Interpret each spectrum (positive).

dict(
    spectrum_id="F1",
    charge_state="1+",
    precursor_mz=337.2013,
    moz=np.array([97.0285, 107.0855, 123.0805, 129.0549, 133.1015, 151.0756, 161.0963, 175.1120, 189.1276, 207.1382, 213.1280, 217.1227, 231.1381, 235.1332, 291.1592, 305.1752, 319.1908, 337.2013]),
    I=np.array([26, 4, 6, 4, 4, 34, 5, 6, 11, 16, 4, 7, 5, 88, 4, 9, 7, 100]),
    ann=["C5H5O2+", "C8H11+", "C8H11O+", "C6H9O3+", "C10H13+", "C9H11O2+", "C11H13O+", "C12H15O+", "C13H17O+", "C13H19O2+", "", "C14H17O2+", "C15H19O2+", "C14H19O3+", "C17H23O4+", "C18H25O4+", "C19H27O4+", "C19H29O5+ precursor"]
)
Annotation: Ion C19H29O5+, likely [M+H]+ of C19H28O5; structure open. Elutes at 468 s.

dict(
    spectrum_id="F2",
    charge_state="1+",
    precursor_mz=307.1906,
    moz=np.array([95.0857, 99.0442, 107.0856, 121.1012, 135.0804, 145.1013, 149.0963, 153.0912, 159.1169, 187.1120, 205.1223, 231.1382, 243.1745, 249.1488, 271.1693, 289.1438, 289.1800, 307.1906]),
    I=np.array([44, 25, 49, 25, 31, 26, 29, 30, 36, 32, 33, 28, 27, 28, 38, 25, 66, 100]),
    ann=["C7H11+", "C5H7O2+", "C8H11+", "C9H13+", "C9H11O+", "", "C10H13O+", "C9H13O2+", "C12H15+", "C13H15O+", "C13H17O2+", "C15H19O2+", "C17H23O+", "C15H21O3+", "C18H23O2+", "", "C18H25O3+", "C18H27O4+ precursor"]
)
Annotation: Ion formula C18H27O4+; adduct and structure open. Elutes at 468 s.

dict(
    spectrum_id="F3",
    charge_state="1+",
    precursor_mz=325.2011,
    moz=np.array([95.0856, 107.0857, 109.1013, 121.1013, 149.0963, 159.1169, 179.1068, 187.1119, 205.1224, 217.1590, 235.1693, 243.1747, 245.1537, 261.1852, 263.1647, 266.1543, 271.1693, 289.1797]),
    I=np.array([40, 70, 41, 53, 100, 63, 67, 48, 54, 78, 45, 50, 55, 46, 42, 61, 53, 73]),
    ann=["C7H11+", "C8H11+", "C8H13+", "C9H13+", "C10H13O+", "C12H15+", "C11H15O2+", "", "C13H17O2+", "C15H21O+", "C15H23O2+", "C17H23O+", "C16H21O2+", "C17H25O2+", "C16H23O3+", "", "C18H23O2+", "C18H25O3+"]
)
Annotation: Ion formula C18H29O5+; adduct and structure open. Elutes at 469 s.

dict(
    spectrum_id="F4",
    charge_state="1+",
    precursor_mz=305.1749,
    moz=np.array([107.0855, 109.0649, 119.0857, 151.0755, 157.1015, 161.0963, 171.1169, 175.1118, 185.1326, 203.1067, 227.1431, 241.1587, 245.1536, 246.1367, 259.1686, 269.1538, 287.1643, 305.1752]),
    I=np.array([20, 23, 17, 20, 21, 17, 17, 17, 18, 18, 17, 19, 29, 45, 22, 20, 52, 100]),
    ann=["C8H11+", "C7H9O+", "C9H11+", "C9H11O2+", "C12H13+", "C11H13O+", "C13H15+", "C12H15O+", "C14H17+", "C13H15O2+", "C16H19O+", "C17H21O+", "C16H21O2+", "", "", "C18H21O2+", "C18H23O3+", "C18H25O4+ precursor"]
)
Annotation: Ion formula C18H25O4+; adduct and structure open. Elutes at 469 s.

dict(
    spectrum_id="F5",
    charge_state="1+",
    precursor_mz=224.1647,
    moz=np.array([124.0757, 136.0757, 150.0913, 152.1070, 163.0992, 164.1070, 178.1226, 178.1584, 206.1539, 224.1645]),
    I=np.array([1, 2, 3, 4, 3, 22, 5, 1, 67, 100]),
    ann=["", "", "C9H12NO+", "C9H14NO+", "", "C10H14NO+", "C11H16NO+", "", "C13H20NO+", "C13H22NO2+ precursor"]
)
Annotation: Ion C13H22NO2+, likely [M+H]+ of C13H21NO2; structure open. Elutes at 470 s.

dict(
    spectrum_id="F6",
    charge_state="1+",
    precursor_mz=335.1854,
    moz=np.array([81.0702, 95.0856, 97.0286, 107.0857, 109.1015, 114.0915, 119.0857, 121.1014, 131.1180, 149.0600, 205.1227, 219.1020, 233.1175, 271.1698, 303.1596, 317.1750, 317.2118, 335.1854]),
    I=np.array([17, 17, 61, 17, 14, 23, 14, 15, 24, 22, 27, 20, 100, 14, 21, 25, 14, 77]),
    ann=["C6H9+", "C7H11+", "C5H5O2+", "C8H11+", "C8H13+", "", "C9H11+", "C9H13+", "", "C9H9O2+", "C13H17O2+", "C13H15O3+", "C14H17O3+", "C18H23O2+", "C18H23O4+", "C19H25O4+", "", "C19H27O5+ precursor"]
)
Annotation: Ion formula C19H27O5+; adduct and structure open. Elutes at 471 s.

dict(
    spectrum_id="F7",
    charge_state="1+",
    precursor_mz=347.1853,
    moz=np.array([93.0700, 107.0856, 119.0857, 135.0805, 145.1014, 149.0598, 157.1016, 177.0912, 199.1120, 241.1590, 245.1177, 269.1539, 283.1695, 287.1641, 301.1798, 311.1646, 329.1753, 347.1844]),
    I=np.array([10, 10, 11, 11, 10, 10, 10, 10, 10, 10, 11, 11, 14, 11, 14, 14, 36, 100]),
    ann=["C7H9+", "C8H11+", "C9H11+", "C9H11O+", "", "C9H9O2+", "C12H13+", "C11H13O2+", "C14H15O+", "C17H21O+", "C15H17O3+", "C18H21O2+", "C19H23O2+", "C18H23O3+", "C19H25O3+", "C20H23O3+", "C20H25O4+", "C20H27O5+ precursor"]
)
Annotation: Ion formula C20H27O5+; adduct and structure open. Elutes at 471 s.

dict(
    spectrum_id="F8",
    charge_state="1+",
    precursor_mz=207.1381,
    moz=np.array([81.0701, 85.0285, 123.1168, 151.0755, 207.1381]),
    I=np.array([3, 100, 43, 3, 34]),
    ann=["", "C4H5O2+", "C9H15+", "", "C13H19O2+ precursor"]
)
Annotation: Ion formula C13H19O2+; adduct and structure open. Elutes at 471 s.

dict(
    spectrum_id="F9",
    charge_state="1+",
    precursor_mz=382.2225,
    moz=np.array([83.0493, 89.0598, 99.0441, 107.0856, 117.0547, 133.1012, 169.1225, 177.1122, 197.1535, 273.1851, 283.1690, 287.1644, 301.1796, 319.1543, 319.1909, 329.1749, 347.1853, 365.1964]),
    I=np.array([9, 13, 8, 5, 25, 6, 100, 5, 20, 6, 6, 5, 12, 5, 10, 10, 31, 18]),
    ann=["C5H7O+", "C4H9O2+", "C5H7O2+", "C8H11+", "C5H9O3+", "C10H13+", "C10H17O2+", "C8H17O4+", "C12H21O2+", "C18H25O2+", "C19H23O2+", "C18H23O3+", "C19H25O3+", "C18H23O5+", "C19H27O4+", "C20H25O4+", "C20H27O5+", "C20H29O6+"]
)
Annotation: Ion C20H32NO6+, likely [M+NH4]+ of C20H28O6; structure open. Elutes at 473 s.

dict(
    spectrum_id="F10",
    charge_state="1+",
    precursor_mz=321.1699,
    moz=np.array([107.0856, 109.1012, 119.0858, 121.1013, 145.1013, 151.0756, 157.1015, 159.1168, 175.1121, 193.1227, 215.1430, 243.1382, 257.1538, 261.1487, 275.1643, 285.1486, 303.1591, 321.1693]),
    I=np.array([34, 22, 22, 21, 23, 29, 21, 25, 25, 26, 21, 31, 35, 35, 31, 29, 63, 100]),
    ann=["C8H11+", "C8H13+", "C9H11+", "C9H13+", "", "C9H11O2+", "C12H13+", "C12H15+", "C12H15O+", "C12H17O2+", "C15H19O+", "C16H19O2+", "C17H21O2+", "C16H21O3+", "C17H23O3+", "C18H21O3+", "C18H23O4+", "C18H25O5+ precursor"]
)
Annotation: Ion C18H25O5+, likely [M+H]+ of C18H24O5; structure open. Elutes at 474 s.

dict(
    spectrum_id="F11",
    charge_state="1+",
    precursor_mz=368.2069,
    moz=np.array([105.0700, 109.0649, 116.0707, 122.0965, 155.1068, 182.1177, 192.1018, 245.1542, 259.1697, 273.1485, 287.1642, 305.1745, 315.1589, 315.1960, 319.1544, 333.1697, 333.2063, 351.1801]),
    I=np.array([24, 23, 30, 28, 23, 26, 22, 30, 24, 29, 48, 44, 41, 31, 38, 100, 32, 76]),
    ann=["C8H9+", "C7H9O+", "", "", "C9H15O2+", "C10H16NO2+", "C11H14NO2+", "C16H21O2+", "C17H23O2+", "C17H21O3+", "C18H23O3+", "C18H25O4+", "C19H23O4+", "", "C18H23O5+", "C19H25O5+", "", "C19H27O6+"]
)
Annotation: Ion formula C19H30NO6+; adduct and structure open. Elutes at 475 s.

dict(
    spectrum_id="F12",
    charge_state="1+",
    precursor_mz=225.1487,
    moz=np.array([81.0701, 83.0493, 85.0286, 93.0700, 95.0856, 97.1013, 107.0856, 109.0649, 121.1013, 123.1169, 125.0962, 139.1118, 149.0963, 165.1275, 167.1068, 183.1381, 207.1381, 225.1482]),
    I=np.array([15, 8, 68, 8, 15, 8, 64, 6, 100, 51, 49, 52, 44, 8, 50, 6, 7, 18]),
    ann=["C6H9+", "C5H7O+", "C4H5O2+", "C7H9+", "C7H11+", "C7H13+", "C8H11+", "C7H9O+", "C9H13+", "C9H15+", "C8H13O+", "C9H15O+", "C10H13O+", "C11H17O+", "C10H15O2+", "C11H19O2+", "C13H19O2+", "C13H21O3+ precursor"]
)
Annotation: Ion formula C13H21O3+; adduct and structure open. Elutes at 475 s.

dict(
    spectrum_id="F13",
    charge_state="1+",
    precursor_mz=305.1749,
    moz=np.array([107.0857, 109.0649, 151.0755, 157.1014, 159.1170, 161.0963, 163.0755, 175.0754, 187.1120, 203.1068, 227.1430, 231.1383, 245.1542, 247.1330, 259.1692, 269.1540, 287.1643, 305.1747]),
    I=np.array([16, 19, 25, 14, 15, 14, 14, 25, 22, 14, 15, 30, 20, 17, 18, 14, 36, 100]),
    ann=["C8H11+", "C7H9O+", "C9H11O2+", "C12H13+", "C12H15+", "C11H13O+", "C10H11O2+", "C11H11O2+", "C13H15O+", "C13H15O2+", "C16H19O+", "C15H19O2+", "C16H21O2+", "C15H19O3+", "C17H23O2+", "C18H21O2+", "C18H23O3+", "C18H25O4+ precursor"]
)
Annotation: Ion formula C18H25O4+; adduct and structure open. Elutes at 476 s.

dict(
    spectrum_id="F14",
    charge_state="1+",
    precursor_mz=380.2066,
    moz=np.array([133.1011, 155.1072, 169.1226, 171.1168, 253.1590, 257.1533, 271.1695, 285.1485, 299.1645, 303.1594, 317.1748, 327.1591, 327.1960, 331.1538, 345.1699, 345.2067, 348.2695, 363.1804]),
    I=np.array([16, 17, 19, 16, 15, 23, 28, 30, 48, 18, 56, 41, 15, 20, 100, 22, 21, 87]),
    ann=["C10H13+", "C9H15O2+", "C10H17O2+", "C13H15+", "C18H21O+", "C17H21O2+", "C18H23O2+", "C18H21O3+", "C19H23O3+", "C18H23O4+", "C19H25O4+", "C20H23O4+", "", "C19H23O5+", "C20H25O5+", "", "", "C20H27O6+"]
)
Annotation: Ion C20H30NO6+, likely [M+NH4]+ of C20H26O6; structure open. Elutes at 476 s.

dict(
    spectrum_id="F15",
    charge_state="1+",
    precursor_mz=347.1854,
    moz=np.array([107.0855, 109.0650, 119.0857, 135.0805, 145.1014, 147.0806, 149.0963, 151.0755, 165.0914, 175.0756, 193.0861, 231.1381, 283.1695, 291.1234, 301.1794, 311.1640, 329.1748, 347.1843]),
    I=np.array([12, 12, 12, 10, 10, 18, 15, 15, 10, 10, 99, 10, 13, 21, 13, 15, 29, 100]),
    ann=["C8H11+", "C7H9O+", "C9H11+", "C9H11O+", "", "C10H11O+", "C10H13O+", "C9H11O2+", "C10H13O2+", "C11H11O2+", "C11H13O3+", "C15H19O2+", "C19H23O2+", "C16H19O5+", "C19H25O3+", "C20H23O3+", "C20H25O4+", "C20H27O5+ precursor"]
)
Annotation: Ion formula C20H27O5+; adduct and structure open. Elutes at 477 s.

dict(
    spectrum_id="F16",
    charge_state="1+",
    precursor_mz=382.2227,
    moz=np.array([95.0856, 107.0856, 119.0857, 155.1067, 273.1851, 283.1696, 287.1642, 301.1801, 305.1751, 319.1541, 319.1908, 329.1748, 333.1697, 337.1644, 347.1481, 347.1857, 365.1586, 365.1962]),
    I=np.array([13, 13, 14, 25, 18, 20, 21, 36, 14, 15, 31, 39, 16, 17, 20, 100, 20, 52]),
    ann=["C7H11+", "C8H11+", "C9H11+", "C9H15O2+", "C18H25O2+", "C19H23O2+", "C18H23O3+", "C19H25O3+", "C18H25O4+", "C18H23O5+", "C19H27O4+", "C20H25O4+", "C19H25O5+", "C18H25O6+", "", "C20H27O5+", "", "C20H29O6+"]
)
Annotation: Ion C20H32NO6+, likely [M+NH4]+ of C20H28O6; structure open. Elutes at 479 s.

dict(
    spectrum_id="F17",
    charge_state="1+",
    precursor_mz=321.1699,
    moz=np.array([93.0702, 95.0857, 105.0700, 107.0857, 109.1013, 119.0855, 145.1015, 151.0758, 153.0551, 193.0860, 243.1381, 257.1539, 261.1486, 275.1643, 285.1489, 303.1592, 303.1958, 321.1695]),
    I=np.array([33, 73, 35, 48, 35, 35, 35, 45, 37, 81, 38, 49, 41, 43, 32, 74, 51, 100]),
    ann=["C7H9+", "C7H11+", "C8H9+", "C8H11+", "C8H13+", "C9H11+", "", "C9H11O2+", "C8H9O3+", "C11H13O3+", "C16H19O2+", "C17H21O2+", "C16H21O3+", "C17H23O3+", "C18H21O3+", "C18H23O4+", "", "C18H25O5+ precursor"]
)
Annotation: Ion formula C18H25O5+; adduct and structure open. Elutes at 479 s.

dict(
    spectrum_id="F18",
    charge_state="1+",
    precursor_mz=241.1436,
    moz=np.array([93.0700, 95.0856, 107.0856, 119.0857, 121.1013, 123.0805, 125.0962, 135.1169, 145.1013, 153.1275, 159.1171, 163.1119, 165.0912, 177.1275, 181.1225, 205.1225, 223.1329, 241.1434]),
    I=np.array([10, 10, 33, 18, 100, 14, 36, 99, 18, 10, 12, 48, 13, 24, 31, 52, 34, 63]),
    ann=["C7H9+", "C7H11+", "C8H11+", "C9H11+", "C9H13+", "C8H11O+", "C8H13O+", "C10H15+", "", "C10H17O+", "C12H15+", "C11H15O+", "C10H13O2+", "C12H17O+", "C11H17O2+", "C13H17O2+", "C13H19O3+", "C13H21O4+ precursor"]
)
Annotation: Ion C13H21O4+, likely [M+H]+ of C13H20O4; structure open. Elutes at 479 s.

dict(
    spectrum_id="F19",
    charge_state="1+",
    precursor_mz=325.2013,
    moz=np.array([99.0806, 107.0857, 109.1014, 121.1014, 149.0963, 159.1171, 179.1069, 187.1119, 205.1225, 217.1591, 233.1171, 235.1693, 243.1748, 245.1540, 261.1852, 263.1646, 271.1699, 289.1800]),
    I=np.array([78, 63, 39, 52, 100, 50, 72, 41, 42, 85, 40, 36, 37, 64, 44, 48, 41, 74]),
    ann=["C6H11O+", "C8H11+", "C8H13+", "C9H13+", "C10H13O+", "C12H15+", "C11H15O2+", "", "C13H17O2+", "C15H21O+", "", "C15H23O2+", "C17H23O+", "C16H21O2+", "C17H25O2+", "C16H23O3+", "C18H23O2+", "C18H25O3+"]
)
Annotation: Ion formula C18H29O5+; adduct and structure open. Elutes at 480 s.

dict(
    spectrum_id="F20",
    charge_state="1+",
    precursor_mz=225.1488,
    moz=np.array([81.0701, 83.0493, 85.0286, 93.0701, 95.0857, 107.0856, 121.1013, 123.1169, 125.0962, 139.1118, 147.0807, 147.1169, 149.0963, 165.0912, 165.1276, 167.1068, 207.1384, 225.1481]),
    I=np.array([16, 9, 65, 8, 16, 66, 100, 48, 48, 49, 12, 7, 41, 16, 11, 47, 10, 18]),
    ann=["C6H9+", "C5H7O+", "C4H5O2+", "C7H9+", "C7H11+", "C8H11+", "C9H13+", "C9H15+", "C8H13O+", "C9H15O+", "C10H11O+", "C11H15+", "C10H13O+", "C10H13O2+", "C11H17O+", "C10H15O2+", "C13H19O2+", "C13H21O3+ precursor"]
)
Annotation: Ion formula C13H21O3+; adduct and structure open. Elutes at 482 s.

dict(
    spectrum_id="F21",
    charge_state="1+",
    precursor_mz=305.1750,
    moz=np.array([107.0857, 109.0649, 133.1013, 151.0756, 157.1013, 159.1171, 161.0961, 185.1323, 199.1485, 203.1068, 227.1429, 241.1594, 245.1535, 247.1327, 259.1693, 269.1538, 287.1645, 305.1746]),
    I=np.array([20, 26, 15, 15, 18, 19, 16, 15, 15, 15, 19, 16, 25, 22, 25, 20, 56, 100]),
    ann=["C8H11+", "C7H9O+", "C10H13+", "C9H11O2+", "C12H13+", "C12H15+", "C11H13O+", "C14H17+", "", "C13H15O2+", "C16H19O+", "C17H21O+", "C16H21O2+", "C15H19O3+", "C17H23O2+", "C18H21O2+", "C18H23O3+", "C18H25O4+ precursor"]
)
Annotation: Level 3: related to the [M+H]+ ion of parthenolide, C=C1C(=O)OC2C1CCC(C)=CCCC1(C)OC21, with +C3H4O (+56.0262 Da). Likely C18H24O4, observed as [M+H]+. Treat the relationship as a lead only. Elutes at 482 s.

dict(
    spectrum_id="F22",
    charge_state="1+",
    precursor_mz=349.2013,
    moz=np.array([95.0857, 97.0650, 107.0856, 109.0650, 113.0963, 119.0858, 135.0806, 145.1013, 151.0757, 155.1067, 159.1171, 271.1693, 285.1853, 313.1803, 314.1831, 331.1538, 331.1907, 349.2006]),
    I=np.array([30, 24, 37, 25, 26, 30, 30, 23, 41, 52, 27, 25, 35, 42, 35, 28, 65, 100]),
    ann=["C7H11+", "C6H9O+", "C8H11+", "C7H9O+", "C7H13O+", "C9H11+", "C9H11O+", "", "C9H11O2+", "C9H15O2+", "C12H15+", "C18H23O2+", "C19H25O2+", "C20H25O3+", "", "", "C20H27O4+", "C20H29O5+ precursor"]
)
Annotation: Ion C20H29O5+, likely [M+H]+ of C20H28O5; structure open. Elutes at 483 s.

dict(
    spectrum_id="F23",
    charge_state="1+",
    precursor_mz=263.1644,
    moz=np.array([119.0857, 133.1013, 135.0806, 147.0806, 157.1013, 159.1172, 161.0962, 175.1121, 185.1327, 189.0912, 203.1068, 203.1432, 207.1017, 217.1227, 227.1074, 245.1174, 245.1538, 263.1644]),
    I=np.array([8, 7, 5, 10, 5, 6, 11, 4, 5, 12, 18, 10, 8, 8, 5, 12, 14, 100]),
    ann=["C9H11+", "C10H13+", "C9H11O+", "C10H11O+", "C12H13+", "C12H15+", "C11H13O+", "C12H15O+", "C14H17+", "C12H13O2+", "C13H15O2+", "C14H19O+", "C12H15O3+", "C14H17O2+", "", "", "C16H21O2+", "C16H23O3+ precursor"]
)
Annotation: Ion formula C16H23O3+; adduct and structure open. Elutes at 483 s.

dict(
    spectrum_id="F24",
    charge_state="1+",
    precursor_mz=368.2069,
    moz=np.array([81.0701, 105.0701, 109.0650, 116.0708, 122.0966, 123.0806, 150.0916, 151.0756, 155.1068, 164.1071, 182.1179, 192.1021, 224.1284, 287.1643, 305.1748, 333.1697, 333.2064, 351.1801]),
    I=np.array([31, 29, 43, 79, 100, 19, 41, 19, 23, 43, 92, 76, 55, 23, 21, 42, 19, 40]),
    ann=["C6H9+", "C8H9+", "C7H9O+", "", "", "C8H11O+", "C9H12NO+", "C9H11O2+", "C9H15O2+", "C10H14NO+", "C10H16NO2+", "C11H14NO2+", "C12H18NO3+", "C18H23O3+", "C18H25O4+", "C19H25O5+", "", "C19H27O6+"]
)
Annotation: Ion formula C19H30NO6+; adduct and structure open. Elutes at 486 s.

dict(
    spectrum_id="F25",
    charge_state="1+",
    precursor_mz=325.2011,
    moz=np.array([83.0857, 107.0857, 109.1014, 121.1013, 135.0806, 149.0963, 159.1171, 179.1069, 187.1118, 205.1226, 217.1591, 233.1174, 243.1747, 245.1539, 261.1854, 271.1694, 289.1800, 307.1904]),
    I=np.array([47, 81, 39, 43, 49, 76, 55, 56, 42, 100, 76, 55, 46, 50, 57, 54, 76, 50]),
    ann=["C6H11+", "C8H11+", "C8H13+", "C9H13+", "C9H11O+", "C10H13O+", "C12H15+", "C11H15O2+", "", "C13H17O2+", "C15H21O+", "", "C17H23O+", "C16H21O2+", "C17H25O2+", "C18H23O2+", "C18H25O3+", "C18H27O4+"]
)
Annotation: Ion formula C18H29O5+; adduct and structure open. Elutes at 486 s.

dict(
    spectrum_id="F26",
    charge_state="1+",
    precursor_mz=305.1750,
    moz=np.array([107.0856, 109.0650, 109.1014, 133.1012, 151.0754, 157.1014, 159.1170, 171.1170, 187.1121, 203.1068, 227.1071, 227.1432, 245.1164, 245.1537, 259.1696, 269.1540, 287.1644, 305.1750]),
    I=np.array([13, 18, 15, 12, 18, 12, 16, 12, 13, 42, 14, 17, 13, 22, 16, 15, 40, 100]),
    ann=["C8H11+", "C7H9O+", "C8H13+", "C10H13+", "C9H11O2+", "C12H13+", "C12H15+", "C13H15+", "C13H15O+", "C13H15O2+", "C15H15O2+", "C16H19O+", "", "C16H21O2+", "C17H23O2+", "C18H21O2+", "C18H23O3+", "C18H25O4+ precursor"]
)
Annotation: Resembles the [M+H]+ spectrum of parthenolide (C=C1C(=O)OC2C1CCC(C)=CCCC1(C)OC21, m/z 249.1485); the precursor differs by +C3H4O. Formula C18H24O4, [M+H]+. The formula is firmer than the structure. May be an in-source fragment of F24. Elutes at 488 s.

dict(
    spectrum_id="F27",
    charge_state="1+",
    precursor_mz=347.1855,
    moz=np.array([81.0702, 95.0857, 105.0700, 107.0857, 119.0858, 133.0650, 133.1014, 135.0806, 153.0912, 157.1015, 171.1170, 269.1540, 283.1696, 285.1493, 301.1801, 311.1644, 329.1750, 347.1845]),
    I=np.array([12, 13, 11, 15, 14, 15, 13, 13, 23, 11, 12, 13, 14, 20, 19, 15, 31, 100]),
    ann=["C6H9+", "C7H11+", "C8H9+", "C8H11+", "C9H11+", "C9H9O+", "C10H13+", "C9H11O+", "C9H13O2+", "C12H13+", "C13H15+", "C18H21O2+", "C19H23O2+", "C18H21O3+", "C19H25O3+", "C20H23O3+", "C20H25O4+", "C20H27O5+ precursor"]
)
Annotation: Ion formula C20H27O5+; adduct and structure open. Elutes at 488 s.

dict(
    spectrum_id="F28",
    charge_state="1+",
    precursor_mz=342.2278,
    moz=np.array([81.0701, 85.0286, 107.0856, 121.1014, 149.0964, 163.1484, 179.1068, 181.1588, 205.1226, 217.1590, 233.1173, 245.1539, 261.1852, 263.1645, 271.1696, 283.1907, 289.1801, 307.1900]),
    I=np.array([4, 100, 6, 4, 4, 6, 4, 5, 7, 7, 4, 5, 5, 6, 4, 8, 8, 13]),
    ann=["", "C4H5O2+", "C8H11+", "", "", "C12H19+", "", "C12H21O+", "", "C15H21O+", "", "C16H21O2+", "C17H25O2+", "C16H23O3+", "C18H23O2+", "C16H27O4+", "C18H25O3+", "C18H27O4+"]
)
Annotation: acylcarnitine; CAR 11:2;O; C18H31NO5; [M+H]+. Elutes at 489 s.

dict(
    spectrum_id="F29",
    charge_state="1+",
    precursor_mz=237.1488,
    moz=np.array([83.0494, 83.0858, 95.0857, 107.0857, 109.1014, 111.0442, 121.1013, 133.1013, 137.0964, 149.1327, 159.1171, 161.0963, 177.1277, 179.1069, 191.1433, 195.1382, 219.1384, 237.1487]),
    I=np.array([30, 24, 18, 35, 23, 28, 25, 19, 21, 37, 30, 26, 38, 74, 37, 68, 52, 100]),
    ann=["C5H7O+", "C6H11+", "C7H11+", "C8H11+", "C8H13+", "C6H7O2+", "C9H13+", "C10H13+", "C9H13O+", "C11H17+", "C12H15+", "C11H13O+", "C12H17O+", "C11H15O2+", "C13H19O+", "C12H19O2+", "C14H19O2+", "C14H21O3+ precursor"]
)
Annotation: Ion C14H21O3+, likely [M+H]+ of C14H20O3; structure open. Elutes at 490 s.

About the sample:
Source given for the study: Ocean Environmental Samples
Acquired on: Q Exactive
Study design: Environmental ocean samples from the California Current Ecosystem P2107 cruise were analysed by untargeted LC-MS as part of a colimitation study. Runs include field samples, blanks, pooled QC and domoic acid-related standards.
Sample: method: Q Exactive
Data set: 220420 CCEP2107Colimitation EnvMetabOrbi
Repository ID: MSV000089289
